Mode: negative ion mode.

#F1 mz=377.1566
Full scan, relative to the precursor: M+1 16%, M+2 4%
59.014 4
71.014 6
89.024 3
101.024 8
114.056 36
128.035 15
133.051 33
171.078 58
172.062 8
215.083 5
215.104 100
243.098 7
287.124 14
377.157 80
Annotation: Ion C15H25N2O9-, likely [M-H]- of C15H26N2O9; structure open. Likely class: Carboxylic acids and derivatives. Retention 1.3 min. CE 30.
Fragment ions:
- 377.157: C15H25N2O9- (precursor)
- 287.124: C12H19N2O6- loss of C3H6O3
- 243.098: C10H15N2O5-
- 215.104: C9H15N2O4-
- 215.083: C12H11N2O2-
- 172.062: C7H10NO4-
- 171.078: C7H11N2O3-
- 133.051: C5H9O4-
- 128.035: C5H6NO3-
- 114.056: C5H8NO2-
- 101.024: C4H5O3-
- 71.014: C3H3O2-
Candidates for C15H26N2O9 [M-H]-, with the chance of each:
- CC(O)C(NC(=O)C1CCCN1CC(=O)C(O)C(O)C(O)CO)C(=O)O (in silico) 0.10
- CC(O)C(NCC(=O)C(O)C(O)C(O)CO)C(=O)N1CCCC1C(=O)O (in silico) 0.04
- something else 0.86

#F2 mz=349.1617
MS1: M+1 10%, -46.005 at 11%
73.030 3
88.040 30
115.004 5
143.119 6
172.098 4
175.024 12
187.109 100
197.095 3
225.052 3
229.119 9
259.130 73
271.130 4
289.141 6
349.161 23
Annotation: The ion is C14H25N2O8-. Likely class: Carboxylic acids and derivatives. Retention 1.3 min. CE 30.
Fragment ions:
- 349.161: C14H25N2O8- (precursor)
- 289.141: C12H21N2O6- loss of C2H4O2
- 271.130: C12H19N2O5- loss of C2H6O3
- 259.130: C11H19N2O5- loss of C3H6O3
- 229.119: C10H17N2O4-
- 187.109: C8H15N2O3-
- 175.024: C6H7O6-
- 172.098: C8H14NO3-
- 143.119: C7H15N2O-
- 115.004: C4H3O4-
- 88.040: C3H6NO2-

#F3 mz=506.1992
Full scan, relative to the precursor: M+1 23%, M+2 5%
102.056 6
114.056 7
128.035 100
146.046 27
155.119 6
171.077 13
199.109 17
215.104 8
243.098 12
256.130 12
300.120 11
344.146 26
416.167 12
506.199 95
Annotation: Ion C20H32N3O12-, likely [M-H]- of C20H33N3O12; structure open. Likely class: Carboxylic acids and derivatives. Retention 1.3 min. CE 30.
Fragment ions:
- 506.199: C20H32N3O12- (precursor)
- 416.167: C17H26N3O9- loss of C3H6O3
- 344.146: C14H22N3O7-
- 300.120: C12H18N3O6-
- 256.130: C11H18N3O4-
- 243.098: C10H15N2O5-
- 215.104: C9H15N2O4-
- 199.109: C9H15N2O3-
- 171.077: C7H11N2O3-
- 155.119: C8H15N2O-
- 146.046: C5H8NO4-
- 128.035: C5H6NO3-
- 114.056: C5H8NO2-
- 102.056: C4H8NO2-
Candidates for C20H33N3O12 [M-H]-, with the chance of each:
- CC(O)C(NCC(=O)C(O)C(O)C(O)CO)C(=O)N1CCCC1C(=O)NC(CCC(=O)O)C(=O)O (in silico) 0.19
- something else 0.81

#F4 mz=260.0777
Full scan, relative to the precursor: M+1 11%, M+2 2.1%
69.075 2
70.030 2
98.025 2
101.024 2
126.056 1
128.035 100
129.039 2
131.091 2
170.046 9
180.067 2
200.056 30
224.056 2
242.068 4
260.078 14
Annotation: The ion is C10H14NO7-. Likely class: Carboxylic acids and derivatives. Retention 1.3 min. CE 30.
Fragment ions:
- 260.078: C10H14NO7- (precursor)
- 200.056: C8H10NO5- loss of C2H4O2
- 170.046: C7H8NO4- loss of C3H6O3
- 128.035: C5H6NO3-

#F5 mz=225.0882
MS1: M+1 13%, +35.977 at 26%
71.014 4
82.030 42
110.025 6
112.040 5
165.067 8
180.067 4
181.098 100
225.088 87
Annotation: Ion C10H13N2O4-, likely [M-H]- of C10H14N2O4; structure open. Retention 1.3 min. CE 30.
Fragment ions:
- 225.088: C10H13N2O4- (precursor)
- 181.098: C9H13N2O2- loss of CO2
- 165.067: C8H9N2O2- loss of C2H4O2
- 112.040: C5H6NO2-
- 110.025: C5H4NO2-
- 82.030: C4H4NO-
- 71.014: C3H3O2-
Candidates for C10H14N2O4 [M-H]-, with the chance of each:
- Cyclo(Pro-Glu), O=C(O)CCC1NC(=O)C2CCCN2C1=O 0.10
- PyroGlu-Pro, O=C1CCC(C(=O)N2CCCC2C(=O)O)N1 0.04
- something else 0.86

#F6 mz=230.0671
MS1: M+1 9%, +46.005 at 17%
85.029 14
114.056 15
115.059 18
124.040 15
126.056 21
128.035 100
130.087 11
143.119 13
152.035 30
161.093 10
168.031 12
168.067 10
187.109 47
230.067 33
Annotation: Ion C9H12NO6-, likely [M-H]- of C9H13NO6; structure open. Likely class: Carboxylic acids and derivatives. Retention 1.3 min. CE 30.
Fragment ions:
- 230.067: C9H12NO6- (precursor)
- 168.067: C8H10NO3- loss of CH2O3
- 168.031: C7H6NO4- loss of C2H6O2
- 152.035: C7H6NO3- loss of C2H6O3
- 130.087: C6H12NO2- loss of C3O4
- 128.035: C5H6NO3-
- 126.056: C6H8NO2-
- 124.040: C6H6NO2-
- 114.056: C5H8NO2-
- 85.029: C4H5O2-
Candidates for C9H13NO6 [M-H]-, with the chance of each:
- 2-(3-oxobutanoylamino)pentanedioic acid, CC(=O)CC(=O)NC(CCC(=O)O)C(=O)O 0.08
- 2-(diacetylamino)pentanedioic acid, CC(=O)N(C(C)=O)C(CCC(=O)O)C(=O)O 0.07
- something else 0.85

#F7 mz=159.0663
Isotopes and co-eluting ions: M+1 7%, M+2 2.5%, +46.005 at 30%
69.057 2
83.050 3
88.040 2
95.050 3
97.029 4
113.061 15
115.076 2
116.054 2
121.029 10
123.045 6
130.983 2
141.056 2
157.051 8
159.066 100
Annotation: The ion is C7H11O4-. Retention 1.3 min. CE 30.
Fragment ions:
- 159.066: C7H11O4- (precursor)
- 141.056: C7H9O3- loss of H2O
- 123.045: C7H7O2- loss of 2 H2O
- 115.076: C6H11O2- loss of CO2
- 113.061: C6H9O2- loss of CH2O2
- 97.029: C5H5O2- loss of C2H6O2
- 95.050: C6H7O- loss of CH2O2 + H2O
- 83.050: C5H7O- loss of C2H4O3

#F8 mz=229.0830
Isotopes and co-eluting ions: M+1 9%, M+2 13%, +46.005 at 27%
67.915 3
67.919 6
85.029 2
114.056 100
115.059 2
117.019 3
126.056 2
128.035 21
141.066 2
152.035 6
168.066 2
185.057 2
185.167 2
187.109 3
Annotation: Ion C9H13N2O5-, likely [M-H]- of C9H14N2O5; structure open. Likely class: Carboxylic acids and derivatives. Retention 1.3 min. CE 30.
Fragment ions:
- 152.035: C7H6NO3- loss of C2H7NO2
- 128.035: C5H6NO3-
- 114.056: C5H8NO2-
Candidates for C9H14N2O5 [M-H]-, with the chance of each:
- Aspartyl-proline, NC(CC(=O)O)C(=O)N1CCCC1C(=O)O 0.48
- something else 0.52

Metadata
Instrument: Thermo Scientific Q Exactive Plus
